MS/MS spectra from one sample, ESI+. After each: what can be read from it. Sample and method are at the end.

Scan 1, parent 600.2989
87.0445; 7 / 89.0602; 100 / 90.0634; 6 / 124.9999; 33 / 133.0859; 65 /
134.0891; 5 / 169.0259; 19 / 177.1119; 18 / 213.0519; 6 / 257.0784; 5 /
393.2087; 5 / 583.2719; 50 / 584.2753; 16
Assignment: Likely formula C22H47O15P ([M+NH4]+, ion C22H51NO15P+). Observed at 2.0 min.
Peak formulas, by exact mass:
- 87.0445: C4H7O2+
- 89.0602: C4H9O2+
- 124.9999: C2H6O4P+
- 169.0259: C4H10O5P+
- 213.0519: C6H14O6P+
- 257.0784: C8H18O7P+
- 583.2719: C22H48O15P+ (loss of NH3)
Possible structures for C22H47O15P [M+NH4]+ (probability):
- O=P(O)(O)OCCOCCOCCOCCOCCOCCOCCOCCOCCOCCOCCO (in silico) 20%
- something else 80%

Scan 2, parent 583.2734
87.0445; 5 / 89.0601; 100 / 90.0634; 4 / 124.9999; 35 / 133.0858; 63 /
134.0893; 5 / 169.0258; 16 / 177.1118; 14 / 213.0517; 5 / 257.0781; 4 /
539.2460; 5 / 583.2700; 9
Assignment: Likely formula C22H47O15P ([M+H]+, ion C22H48O15P+). Likely class: Organic phosphoric acids and derivatives. Observed at 2.0 min.
Peak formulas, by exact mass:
- 87.0445: C4H7O2+
- 89.0601: C4H9O2+
- 124.9999: C2H6O4P+
- 169.0258: C4H10O5P+
- 213.0517: C6H14O6P+
- 257.0781: C8H18O7P+
- 539.2460: C20H44O14P+ (loss of C2H4O)
- 583.2700: C22H48O15P+ (precursor)
Possible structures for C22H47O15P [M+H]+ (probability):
- O=P(O)(O)OCCOCCOCCOCCOCCOCCOCCOCCOCCOCCOCCO (in silico) 20%
- something else 80%

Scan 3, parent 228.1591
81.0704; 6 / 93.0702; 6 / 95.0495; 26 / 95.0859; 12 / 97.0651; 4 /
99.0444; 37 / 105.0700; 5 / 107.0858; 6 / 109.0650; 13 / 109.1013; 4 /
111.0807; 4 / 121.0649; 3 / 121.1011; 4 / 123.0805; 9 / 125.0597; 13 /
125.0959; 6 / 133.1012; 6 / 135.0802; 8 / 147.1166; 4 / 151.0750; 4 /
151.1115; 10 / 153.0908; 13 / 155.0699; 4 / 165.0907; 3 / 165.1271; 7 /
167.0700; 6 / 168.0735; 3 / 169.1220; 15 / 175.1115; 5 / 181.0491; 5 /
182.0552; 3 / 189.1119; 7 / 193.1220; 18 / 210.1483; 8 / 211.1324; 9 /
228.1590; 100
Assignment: Composition C12H22NO3+; not identified further. Observed at 2.0 min.
Peak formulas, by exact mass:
- 81.0704: C6H9+
- 93.0702: C7H9+
- 95.0495: C6H7O+
- 95.0859: C7H11+
- 97.0651: C6H9O+
- 99.0444: C5H7O2+
- 105.0700: C8H9+
- 107.0858: C8H11+
- 109.0650: C7H9O+
- 109.1013: C8H13+
- 111.0807: C7H11O+
- 121.0649: C8H9O+
- 121.1011: C9H13+
- 123.0805: C8H11O+
- 125.0597: C7H9O2+
- 125.0959: C8H13O+
- 135.0802: C9H11O+ (loss of C3H11NO2)
- 147.1166: C11H15+ (loss of CH7NO3)
- 151.0750: C9H11O2+ (loss of C3H11NO)
- 151.1115: C10H15O+ (loss of C2H7NO2)
- 153.0908: C9H13O2+ (loss of C3H9NO)
- 155.0699: C8H11O3+ (loss of C4H11N)
- 165.0907: C10H13O2+ (loss of C2H9NO)
- 165.1271: C11H17O+ (loss of CH5NO2)
- 169.1220: C10H17O2+ (loss of C2H5NO)
- 175.1115: C12H15O+ (loss of 2 H2O + NH3)
- 193.1220: C12H17O2+ (loss of H2O + NH3)
- 210.1483: C12H20NO2+ (loss of H2O)
- 211.1324: C12H19O3+ (loss of NH3)
- 228.1590: C12H22NO3+ (precursor)

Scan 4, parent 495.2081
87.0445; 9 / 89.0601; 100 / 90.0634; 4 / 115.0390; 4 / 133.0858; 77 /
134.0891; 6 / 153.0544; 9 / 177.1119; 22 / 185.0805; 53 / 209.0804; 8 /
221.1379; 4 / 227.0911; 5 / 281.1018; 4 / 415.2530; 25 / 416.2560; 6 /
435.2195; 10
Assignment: Likely formula C18H38O13S ([M+H]+, ion C18H39O13S+). Observed at 2.0 min.
Peak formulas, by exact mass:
- 87.0445: C4H7O2+
- 89.0601: C4H9O2+
- 115.0390: C5H7O3+
- 153.0544: C8H9O3+
- 185.0805: C9H13O4+
- 209.0804: C11H13O4+
- 221.1379: C10H21O5+
- 227.0911: C11H15O5+
- 415.2530: C18H39O10+ (loss of SO3)
Possible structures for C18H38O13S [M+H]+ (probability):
- O=S(=O)(O)OCCOCCOCCOCCOCCOCCOCCOCCOCCO 52%
- something else 48%

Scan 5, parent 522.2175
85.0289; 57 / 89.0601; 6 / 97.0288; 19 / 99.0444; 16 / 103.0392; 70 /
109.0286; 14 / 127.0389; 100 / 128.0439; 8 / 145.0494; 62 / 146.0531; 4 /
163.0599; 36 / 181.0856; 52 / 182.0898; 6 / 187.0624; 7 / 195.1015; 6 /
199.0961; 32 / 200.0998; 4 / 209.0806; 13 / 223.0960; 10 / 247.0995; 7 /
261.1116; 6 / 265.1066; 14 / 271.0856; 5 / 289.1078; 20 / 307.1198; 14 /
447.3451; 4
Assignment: Likely formula C22H32O13 ([M+NH4]+, ion C22H36NO13+). Observed at 2.0 min.
Peak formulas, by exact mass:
- 85.0289: C4H5O2+
- 89.0601: C4H9O2+
- 97.0288: C5H5O2+
- 99.0444: C5H7O2+
- 103.0392: C4H7O3+
- 109.0286: C6H5O2+
- 127.0389: C6H7O3+
- 145.0494: C6H9O4+
- 163.0599: C6H11O5+
- 181.0856: C10H13O3+
- 195.1015: C11H15O3+
- 199.0961: C10H15O4+
- 209.0806: C11H13O4+
- 223.0960: C12H15O4+
- 261.1116: C15H17O4+
- 265.1066: C14H17O5+

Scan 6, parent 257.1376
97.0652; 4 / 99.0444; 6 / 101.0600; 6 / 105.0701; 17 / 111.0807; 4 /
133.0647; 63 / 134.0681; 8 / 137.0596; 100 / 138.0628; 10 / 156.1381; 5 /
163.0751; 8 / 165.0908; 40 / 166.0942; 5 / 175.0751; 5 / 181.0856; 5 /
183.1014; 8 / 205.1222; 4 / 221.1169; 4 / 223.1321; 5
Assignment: Likely formula C13H20O5 ([M+H]+, ion C13H21O5+). Observed at 2.0 min.
Peak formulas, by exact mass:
- 97.0652: C6H9O+
- 99.0444: C5H7O2+
- 101.0600: C5H9O2+
- 105.0701: C8H9+
- 111.0807: C7H11O+
- 133.0647: C9H9O+
- 137.0596: C8H9O2+
- 163.0751: C10H11O2+ (loss of C3H10O3)
- 165.0908: C10H13O2+ (loss of C3H8O3)
- 175.0751: C11H11O2+ (loss of C2H10O3)
- 181.0856: C10H13O3+ (loss of C3H8O2)
- 183.1014: C10H15O3+ (loss of C3H6O2)
- 221.1169: C13H17O3+ (loss of 2 H2O)
Possible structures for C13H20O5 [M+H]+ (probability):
- 2-[4-(3-Hydroxypropyl)-2-methoxyphenoxy]-1,3-propanediol, COc1cc(CCCO)ccc1OC(CO)CO 18%
- something else 82%

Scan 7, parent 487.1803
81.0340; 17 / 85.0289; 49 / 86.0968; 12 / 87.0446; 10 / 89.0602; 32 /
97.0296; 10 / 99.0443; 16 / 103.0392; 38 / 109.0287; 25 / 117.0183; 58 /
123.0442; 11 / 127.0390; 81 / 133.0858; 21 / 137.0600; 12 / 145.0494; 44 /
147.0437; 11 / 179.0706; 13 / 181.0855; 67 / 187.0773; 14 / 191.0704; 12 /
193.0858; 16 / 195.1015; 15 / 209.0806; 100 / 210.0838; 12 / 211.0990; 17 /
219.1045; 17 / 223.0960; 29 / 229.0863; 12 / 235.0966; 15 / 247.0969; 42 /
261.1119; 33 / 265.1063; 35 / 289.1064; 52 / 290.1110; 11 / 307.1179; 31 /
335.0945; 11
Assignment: Formula C22H30O12 ([M+H]+), rings plus double bonds: 8. No structure assigned. Observed at 2.0 min.
Peak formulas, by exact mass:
- 81.0340: C5H5O+
- 85.0289: C4H5O2+
- 87.0446: C4H7O2+
- 89.0602: C4H9O2+
- 99.0443: C5H7O2+
- 103.0392: C4H7O3+
- 109.0287: C6H5O2+
- 117.0183: C4H5O4+
- 123.0442: C7H7O2+
- 127.0390: C6H7O3+
- 137.0600: C8H9O2+
- 145.0494: C6H9O4+
- 147.0437: C9H7O2+
- 179.0706: C10H11O3+
- 181.0855: C10H13O3+
- 191.0704: C11H11O3+
- 193.0858: C11H13O3+
- 195.1015: C11H15O3+
- 209.0806: C11H13O4+
- 223.0960: C12H15O4+
- 229.0863: C14H13O3+
- 235.0966: C13H15O4+
- 247.0969: C14H15O4+
- 261.1119: C15H17O4+
- 265.1063: C14H17O5+
- 289.1064: C16H17O5+
- 307.1179: C16H19O6+

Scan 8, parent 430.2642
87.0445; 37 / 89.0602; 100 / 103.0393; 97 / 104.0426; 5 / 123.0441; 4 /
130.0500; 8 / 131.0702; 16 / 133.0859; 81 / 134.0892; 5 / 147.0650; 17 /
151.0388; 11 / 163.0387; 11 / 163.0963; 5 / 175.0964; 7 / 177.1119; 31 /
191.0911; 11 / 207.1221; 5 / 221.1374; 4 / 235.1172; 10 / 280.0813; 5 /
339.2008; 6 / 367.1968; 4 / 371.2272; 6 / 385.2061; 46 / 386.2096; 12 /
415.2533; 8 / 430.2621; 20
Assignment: Likely formula C18H36O10 ([M+NH4]+, ion C18H40NO10+). Observed at 2.1 min.
Peak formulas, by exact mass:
- 87.0445: C4H7O2+
- 89.0602: C4H9O2+
- 103.0393: C4H7O3+
- 123.0441: C7H7O2+
- 131.0702: C6H11O3+
- 147.0650: C6H11O4+
- 151.0388: C8H7O3+
- 163.0387: C9H7O3+
- 163.0963: C7H15O4+
- 175.0964: C8H15O4+
- 191.0911: C8H15O5+
- 207.1221: C9H19O5+
- 221.1374: C10H21O5+
- 235.1172: C10H19O6+
- 339.2008: C15H31O8+ (loss of C3H9NO2)
- 367.1968: C16H31O9+ (loss of C2H9NO)
- 371.2272: C16H35O9+ (loss of C2H5NO)
- 385.2061: C16H33O10+ (loss of C2H7N)
- 430.2621: C18H40NO10+ (precursor)
Possible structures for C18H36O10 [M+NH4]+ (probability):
- CCOC(=O)COCCOCCOCCOCCOCCOCCOCCO 35%
- COC(=O)CCOCCOCCOCCOCCOCCOCCOCCO 13%
- something else 52%

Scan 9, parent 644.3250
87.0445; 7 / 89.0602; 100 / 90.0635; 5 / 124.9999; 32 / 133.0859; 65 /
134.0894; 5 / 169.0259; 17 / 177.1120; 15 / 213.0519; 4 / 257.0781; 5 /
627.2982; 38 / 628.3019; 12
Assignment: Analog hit: dodecaethylene glycol | OCCOCCOCCOCCOCCOCCOCCOCCOCCOCCOCCOCCO | [M+NH4]+ | delta +79.9663 | +HO3P. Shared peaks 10, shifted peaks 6. So [M+NH4]+ of C24H51O16P. The link is tentative. Observed at 2.1 min.
Peak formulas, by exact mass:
- 87.0445: C4H7O2+
- 89.0602: C4H9O2+
- 169.0259: C4H10O5P+
- 213.0519: C6H14O6P+
- 257.0781: C8H18O7P+
- 627.2982: C24H52O16P+ (loss of NH3)

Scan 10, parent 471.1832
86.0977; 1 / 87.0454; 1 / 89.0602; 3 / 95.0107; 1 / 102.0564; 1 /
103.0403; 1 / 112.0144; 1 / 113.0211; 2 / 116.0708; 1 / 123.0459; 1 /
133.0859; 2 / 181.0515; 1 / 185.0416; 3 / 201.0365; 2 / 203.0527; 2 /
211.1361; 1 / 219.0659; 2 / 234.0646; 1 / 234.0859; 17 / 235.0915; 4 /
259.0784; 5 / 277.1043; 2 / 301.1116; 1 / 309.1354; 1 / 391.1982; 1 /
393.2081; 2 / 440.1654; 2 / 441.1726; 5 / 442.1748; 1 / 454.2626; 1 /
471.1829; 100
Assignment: Likely formula C20H32O11 ([M+Na]+, ion C20H32NaO11+). Likely class: Benzene and substituted derivatives. Observed at 2.1 min.
Peak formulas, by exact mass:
- 89.0602: C4H9O2+
- 95.0107: C3H4NaO2+
- 113.0211: C3H6NaO3+
- 185.0416: C6H10NaO5+
- 201.0365: C6H10NaO6+
- 203.0527: C6H12NaO6+
- 219.0659: C12H11O4+
- 234.0859: C11H15NaO4+•
- 259.0784: C9H16NaO7+
- 277.1043: C13H18NaO5+
- 301.1116: C10H21O10+
- 441.1726: C19H30NaO10+ (loss of CH2O)
- 471.1829: C20H32NaO11+ (precursor)
Possible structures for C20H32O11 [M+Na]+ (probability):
- COc1cc(CCCO)cc(OC)c1OC(CO)COC1OC(CO)C(O)C(O)C1O (in silico) 19%
- COc1cc(OC(CO)COC2OC(CO)C(O)C(O)C2O)c(OC)cc1CCCO 13%
- something else 68%

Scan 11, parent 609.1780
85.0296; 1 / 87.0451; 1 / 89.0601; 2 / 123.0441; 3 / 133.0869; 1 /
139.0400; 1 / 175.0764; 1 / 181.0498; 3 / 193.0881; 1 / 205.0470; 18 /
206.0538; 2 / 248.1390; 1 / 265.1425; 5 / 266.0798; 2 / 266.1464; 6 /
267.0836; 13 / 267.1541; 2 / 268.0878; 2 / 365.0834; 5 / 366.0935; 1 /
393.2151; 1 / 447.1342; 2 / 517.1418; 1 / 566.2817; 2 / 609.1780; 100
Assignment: Likely formula C26H34O15 ([M+Na]+, ion C26H34NaO15+). Observed at 2.1 min.
Peak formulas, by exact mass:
- 89.0601: C4H9O2+
- 123.0441: C7H7O2+
- 181.0498: C9H9O4+
- 205.0470: C9H10NaO4+
- 265.1425: C15H21O4+
- 267.0836: C11H16NaO6+
- 365.0834: C15H18NaO9+
- 609.1780: C26H34NaO15+ (precursor)
Possible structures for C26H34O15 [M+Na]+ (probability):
- COc1cc(C(=O)OCC2OC(OC(CO)C(O)c3cc(OC)c(O)c(OC)c3)C(O)C(O)C2O)cc(OC)c1O 31%
- COc1cc(C(=O)OCC2OC(Oc3c(OC)cc(C(O)C(O)CO)cc3OC)C(O)C(O)C2O)cc(OC)c1O (in silico) 11%
- something else 58%

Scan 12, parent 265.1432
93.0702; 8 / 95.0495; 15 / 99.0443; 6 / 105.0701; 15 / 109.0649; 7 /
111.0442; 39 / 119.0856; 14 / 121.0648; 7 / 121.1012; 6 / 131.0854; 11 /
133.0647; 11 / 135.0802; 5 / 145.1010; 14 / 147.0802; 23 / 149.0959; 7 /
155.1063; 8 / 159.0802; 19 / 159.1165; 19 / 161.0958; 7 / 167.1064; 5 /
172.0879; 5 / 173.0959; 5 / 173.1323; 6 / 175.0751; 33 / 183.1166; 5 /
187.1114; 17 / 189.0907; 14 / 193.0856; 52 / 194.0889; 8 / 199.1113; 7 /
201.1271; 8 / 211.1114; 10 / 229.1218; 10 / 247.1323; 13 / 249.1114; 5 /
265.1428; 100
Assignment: Composition C15H21O4+; not identified further. Observed at 2.1 min.
Peak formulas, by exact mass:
- 93.0702: C7H9+
- 95.0495: C6H7O+
- 99.0443: C5H7O2+
- 105.0701: C8H9+
- 109.0649: C7H9O+
- 111.0442: C6H7O2+
- 119.0856: C9H11+
- 121.0648: C8H9O+
- 121.1012: C9H13+
- 131.0854: C10H11+
- 133.0647: C9H9O+
- 135.0802: C9H11O+
- 145.1010: C11H13+
- 147.0802: C10H11O+
- 149.0959: C10H13O+
- 155.1063: C9H15O2+
- 159.0802: C11H11O+
- 159.1165: C12H15+
- 161.0958: C11H13O+
- 167.1064: C10H15O2+ (loss of C5H6O2)
- 173.0959: C12H13O+ (loss of C3H8O3)
- 173.1323: C13H17+ (loss of C2H4O4)
- 175.0751: C11H11O2+ (loss of C4H10O2)
- 183.1166: C14H15+ (loss of CH6O4)
- 187.1114: C13H15O+ (loss of C2H6O3)
- 189.0907: C12H13O2+ (loss of C3H8O2)
- 193.0856: C11H13O3+ (loss of C4H8O)
- 199.1113: C14H15O+ (loss of CH6O3)
- 201.1271: C14H17O+ (loss of CH2O2 + H2O)
- 211.1114: C15H15O+ (loss of 3 H2O)
- 229.1218: C15H17O2+ (loss of 2 H2O)
- 247.1323: C15H19O3+ (loss of H2O)
- 249.1114: C14H17O4+ (loss of CH4)
- 265.1428: C15H21O4+ (precursor)

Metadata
Source given for the study: drinking fountain
MS platform: Q Exactive
Preparation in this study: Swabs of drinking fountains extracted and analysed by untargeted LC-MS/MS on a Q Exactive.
Material: drinking fountain swab
Setting: public drinking fountain
Title: Wide MS Course Human Habitat Group 5
Keywords: Metabolomics, Meta-metabolimcs
